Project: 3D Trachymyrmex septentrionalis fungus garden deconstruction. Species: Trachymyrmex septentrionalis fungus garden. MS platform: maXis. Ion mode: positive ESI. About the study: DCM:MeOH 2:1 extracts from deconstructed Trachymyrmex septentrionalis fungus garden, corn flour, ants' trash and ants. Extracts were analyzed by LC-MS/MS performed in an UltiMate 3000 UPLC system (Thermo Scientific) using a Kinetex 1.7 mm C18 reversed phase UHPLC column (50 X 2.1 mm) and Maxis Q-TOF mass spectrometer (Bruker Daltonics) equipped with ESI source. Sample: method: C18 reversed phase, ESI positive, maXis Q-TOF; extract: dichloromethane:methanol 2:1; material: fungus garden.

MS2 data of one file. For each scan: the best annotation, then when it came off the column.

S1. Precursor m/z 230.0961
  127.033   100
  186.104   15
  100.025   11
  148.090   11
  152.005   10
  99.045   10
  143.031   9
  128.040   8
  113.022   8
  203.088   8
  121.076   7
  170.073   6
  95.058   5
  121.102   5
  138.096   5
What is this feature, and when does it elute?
Composition C9H16N3O2S+; not identified further. Likely class: Carboxylic acids and derivatives. Eluted at 4.05 min.

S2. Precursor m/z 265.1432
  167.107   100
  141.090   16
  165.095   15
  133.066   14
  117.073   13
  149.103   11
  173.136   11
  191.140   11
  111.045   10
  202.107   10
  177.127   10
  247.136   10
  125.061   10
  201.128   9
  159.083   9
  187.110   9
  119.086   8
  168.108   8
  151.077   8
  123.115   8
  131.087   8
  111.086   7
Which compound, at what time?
C15H21O4+; most likely C15H20O4 as [M+H]+. No structure assigned. Eluted at 3.48 min.

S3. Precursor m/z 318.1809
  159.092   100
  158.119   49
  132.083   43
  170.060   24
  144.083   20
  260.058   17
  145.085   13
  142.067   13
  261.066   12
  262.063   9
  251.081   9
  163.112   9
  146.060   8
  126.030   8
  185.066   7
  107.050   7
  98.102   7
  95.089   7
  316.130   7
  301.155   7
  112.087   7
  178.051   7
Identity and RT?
C17H24N3O3+; most likely C17H23N3O3 as [M+H]+. No structure assigned. Likely class: Carboxylic acids and derivatives. Eluted at 3.19 min.
Possible structures for C17H23N3O3 [M+H]+ (probability): 0.29 tryptophylisoleucine, CCC(C)C(NC(=O)C(N)Cc1c[nH]c2ccccc12)C(=O)O | 0.17 CC(C)CC(NC(=O)C(N)Cc1c[nH]c2ccccc12)C(=O)O | 0.54 something else

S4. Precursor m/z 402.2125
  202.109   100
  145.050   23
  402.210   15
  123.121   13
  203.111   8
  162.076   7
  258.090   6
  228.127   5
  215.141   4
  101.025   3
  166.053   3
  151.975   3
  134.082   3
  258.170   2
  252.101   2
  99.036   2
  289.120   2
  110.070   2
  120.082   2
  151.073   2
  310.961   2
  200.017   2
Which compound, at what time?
C19H32NO8+; most likely C19H31NO8 as [M+H]+. No structure assigned. Likely class: Carboxylic acids and derivatives. Eluted at 2.30 min.
Possible structures for C19H31NO8 [M+H]+ (probability): 0.22 CC1(C)CC(OC(=O)CCC(=O)O)CC(C)(C)N1CCOC(=O)CCC(=O)O (in silico) | 0.78 something else

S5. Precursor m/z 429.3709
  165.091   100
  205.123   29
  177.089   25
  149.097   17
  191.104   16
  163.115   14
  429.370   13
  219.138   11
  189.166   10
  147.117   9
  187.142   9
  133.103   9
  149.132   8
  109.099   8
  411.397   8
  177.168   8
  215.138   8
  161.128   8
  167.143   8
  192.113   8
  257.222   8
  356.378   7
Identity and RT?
Composition C29H49O2+; not identified further. Eluted at 9.10 min.
